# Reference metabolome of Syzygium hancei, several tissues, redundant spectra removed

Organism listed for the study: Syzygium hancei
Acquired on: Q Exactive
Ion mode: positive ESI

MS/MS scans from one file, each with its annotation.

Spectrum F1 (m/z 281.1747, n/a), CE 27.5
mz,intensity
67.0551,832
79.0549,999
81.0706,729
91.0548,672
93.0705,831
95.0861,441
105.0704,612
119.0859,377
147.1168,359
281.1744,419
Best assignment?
Fragments: 105.0704 C8H9+, 93.0705 C7H9+, 91.0548 C7H7+, 81.0706 C6H9+, 79.0549 C6H7+, 67.0551 C5H7+. Ion formula C16H25O4+; adduct and structure open. Estimated probability 1.00.

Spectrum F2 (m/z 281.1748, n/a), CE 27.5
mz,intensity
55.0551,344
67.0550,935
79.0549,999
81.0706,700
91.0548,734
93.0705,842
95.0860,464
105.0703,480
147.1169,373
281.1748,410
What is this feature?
Fragment formulas: 105.0703 C8H9+, 93.0705 C7H9+, 91.0548 C7H7+, 81.0706 C6H9+, 79.0549 C6H7+, 67.0550 C5H7+. Ion formula C16H25O4+; adduct and structure open. Estimated probability 1.00.

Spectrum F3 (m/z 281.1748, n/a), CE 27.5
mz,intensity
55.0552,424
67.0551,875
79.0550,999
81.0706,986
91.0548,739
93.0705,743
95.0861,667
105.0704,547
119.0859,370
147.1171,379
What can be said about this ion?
Assigned ions: 81.0706 C6H9+, 79.0550 C6H7+. Ion formula C16H25O4+; adduct and structure open. Estimated probability 1.00.

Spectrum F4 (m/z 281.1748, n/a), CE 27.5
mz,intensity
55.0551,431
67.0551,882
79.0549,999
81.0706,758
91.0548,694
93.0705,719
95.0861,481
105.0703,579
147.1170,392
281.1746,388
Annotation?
Fragments: 81.0706 C6H9+, 79.0549 C6H7+, 67.0551 C5H7+. Ion formula C16H25O4+; adduct and structure open. Estimated probability 1.00.

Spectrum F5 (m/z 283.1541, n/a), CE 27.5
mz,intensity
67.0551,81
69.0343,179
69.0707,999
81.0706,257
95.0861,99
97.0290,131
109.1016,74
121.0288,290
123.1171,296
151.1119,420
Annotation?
Peaks explained: 151.1119 C10H15O+, 123.1171 C9H15+, 69.0707 C5H9+. Ion formula C15H23O5+; adduct and structure open. Estimated probability 0.99.

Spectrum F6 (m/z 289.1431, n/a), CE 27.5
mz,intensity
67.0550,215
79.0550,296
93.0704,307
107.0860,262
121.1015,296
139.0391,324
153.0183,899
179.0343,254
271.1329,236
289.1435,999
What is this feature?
Main product ions: 153.0183 C7H5O4+, 139.0391 C7H7O3+, 93.0704 C7H9+, 79.0550 C6H7+. Ion formula C17H21O4+; adduct and structure open. Estimated probability 0.99.

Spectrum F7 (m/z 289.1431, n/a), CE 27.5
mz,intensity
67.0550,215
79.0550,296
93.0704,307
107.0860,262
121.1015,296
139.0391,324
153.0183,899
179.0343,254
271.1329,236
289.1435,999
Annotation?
Fragments: 153.0183 C7H5O4+, 139.0391 C7H7O3+, 121.1015 C9H13+, 107.0860 C8H11+, 93.0704 C7H9+, 79.0550 C6H7+. Ion formula C17H21O4+; adduct and structure open. Estimated probability 0.99.

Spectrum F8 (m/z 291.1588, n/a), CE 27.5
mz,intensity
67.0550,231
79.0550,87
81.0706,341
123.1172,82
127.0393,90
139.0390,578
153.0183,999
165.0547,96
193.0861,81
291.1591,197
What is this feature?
Fragment formulas: 153.0183 C7H5O4+, 139.0390 C7H7O3+, 81.0706 C6H9+. Ion formula C17H23O4+; adduct and structure open. Estimated probability 1.00.

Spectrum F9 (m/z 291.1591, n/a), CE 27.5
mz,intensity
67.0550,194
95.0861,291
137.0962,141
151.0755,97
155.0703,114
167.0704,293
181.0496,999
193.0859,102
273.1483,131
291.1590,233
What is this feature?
Fragments: 181.0496 C9H9O4+, 167.0704 C9H11O3+, 95.0861 C7H11+, 67.0550 C5H7+. Ion formula C17H23O4+; adduct and structure open. Estimated probability 1.00.

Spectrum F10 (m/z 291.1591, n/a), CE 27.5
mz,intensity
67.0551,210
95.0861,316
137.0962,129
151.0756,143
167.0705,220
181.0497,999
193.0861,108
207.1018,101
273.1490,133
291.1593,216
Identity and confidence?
Fragment formulas: 273.1490 C17H21O3+, 181.0497 C9H9O4+, 167.0705 C9H11O3+, 151.0756 C9H11O2+, 95.0861 C7H11+, 67.0551 C5H7+. Ion formula C17H23O4+; adduct and structure open. Estimated probability 1.00.

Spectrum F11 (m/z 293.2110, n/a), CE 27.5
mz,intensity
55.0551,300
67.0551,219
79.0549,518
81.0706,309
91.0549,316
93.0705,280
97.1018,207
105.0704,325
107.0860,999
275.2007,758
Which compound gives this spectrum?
Fragments: 275.2007 C18H27O2+, 107.0860 C8H11+, 105.0704 C8H9+, 79.0549 C6H7+. Ion formula C18H29O3+; adduct and structure open. Estimated probability 0.99.

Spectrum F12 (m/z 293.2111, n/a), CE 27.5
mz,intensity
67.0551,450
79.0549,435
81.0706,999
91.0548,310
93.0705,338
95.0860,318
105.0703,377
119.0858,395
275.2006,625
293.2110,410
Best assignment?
Main product ions: 275.2006 C18H27O2+, 81.0706 C6H9+, 79.0549 C6H7+, 67.0551 C5H7+. Ion formula C18H29O3+; adduct and structure open. Class: Fatty Acyls. Estimated probability 1.00.

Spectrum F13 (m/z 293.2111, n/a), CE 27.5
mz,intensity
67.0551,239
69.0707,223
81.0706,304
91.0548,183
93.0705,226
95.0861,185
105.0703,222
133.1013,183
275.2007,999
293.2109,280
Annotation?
Peaks explained: 275.2007 C18H27O2+, 81.0706 C6H9+, 67.0551 C5H7+. Likely formula C18H28O3 ([M+H]+, ion C18H29O3+). Estimated probability 0.84.
Candidates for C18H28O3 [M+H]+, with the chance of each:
FA 18:4+1O, CCC=CCC1C(=O)C=CC1CCCCCCCC(=O)O 19%
10-OPDA, CCC=CCC1C=CC(=O)C1CCCCCCCC(=O)O 4%
something else 77%

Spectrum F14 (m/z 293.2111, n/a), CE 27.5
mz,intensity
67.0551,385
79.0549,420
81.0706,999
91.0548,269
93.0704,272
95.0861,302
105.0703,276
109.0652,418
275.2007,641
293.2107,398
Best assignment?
Peaks explained: 275.2007 C18H27O2+, 81.0706 C6H9+, 79.0549 C6H7+. Ion formula C18H29O3+; adduct and structure open. Class: Fatty Acyls. Estimated probability 1.00.

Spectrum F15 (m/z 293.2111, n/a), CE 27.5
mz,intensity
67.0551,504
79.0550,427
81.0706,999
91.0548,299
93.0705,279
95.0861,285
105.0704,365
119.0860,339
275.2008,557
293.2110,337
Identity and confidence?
Peaks explained: 275.2008 C18H27O2+, 81.0706 C6H9+, 67.0551 C5H7+. Ion formula C18H29O3+; adduct and structure open. Class: Fatty Acyls. Estimated probability 1.00.

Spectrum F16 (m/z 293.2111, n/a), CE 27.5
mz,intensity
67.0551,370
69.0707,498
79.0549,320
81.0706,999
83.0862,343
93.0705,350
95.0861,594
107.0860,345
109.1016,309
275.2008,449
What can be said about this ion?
Assigned ions: 95.0861 C7H11+, 81.0706 C6H9+. Ion formula C18H29O3+; adduct and structure open. Class: Fatty Acyls. Estimated probability 1.00.

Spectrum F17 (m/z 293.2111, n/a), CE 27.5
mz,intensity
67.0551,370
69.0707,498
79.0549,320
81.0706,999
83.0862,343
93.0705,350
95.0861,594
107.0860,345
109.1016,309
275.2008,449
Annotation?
Fragment formulas: 95.0861 C7H11+, 81.0706 C6H9+, 69.0707 C5H9+. Ion formula C18H29O3+; adduct and structure open. Estimated probability 1.00.

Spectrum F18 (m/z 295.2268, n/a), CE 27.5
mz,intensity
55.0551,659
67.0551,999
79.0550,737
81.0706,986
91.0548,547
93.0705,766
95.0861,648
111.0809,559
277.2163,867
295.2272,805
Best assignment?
Assigned ions: 277.2163 C18H29O2+, 93.0705 C7H9+, 81.0706 C6H9+, 67.0551 C5H7+. Ion formula C18H31O3+; adduct and structure open. Estimated probability 1.00.

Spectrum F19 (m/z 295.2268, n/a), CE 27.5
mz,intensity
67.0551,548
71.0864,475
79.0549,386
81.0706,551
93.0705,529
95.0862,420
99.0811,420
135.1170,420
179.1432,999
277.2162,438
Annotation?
Peaks explained: 277.2162 C18H29O2+, 179.1432 C12H19O+, 93.0705 C7H9+, 81.0706 C6H9+, 71.0864 C5H11+, 67.0551 C5H7+. Likely formula C18H30O3 ([M+H]+, ion C18H31O3+). Estimated probability 0.74.

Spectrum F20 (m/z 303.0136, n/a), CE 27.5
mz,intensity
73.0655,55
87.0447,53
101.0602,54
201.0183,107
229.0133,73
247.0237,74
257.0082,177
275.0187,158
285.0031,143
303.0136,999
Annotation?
Neutral losses: CO (carbon monoxide) to 275.0187. Level 3: C14H6O8 | [M+H]+ | Ellagic acid or isomer | O=c1oc2c(O)c(O)cc3c(=O)oc4c(O)c(O)cc1c4c23. Belongs to Phenylpropanoids and polyketides / Tannins.
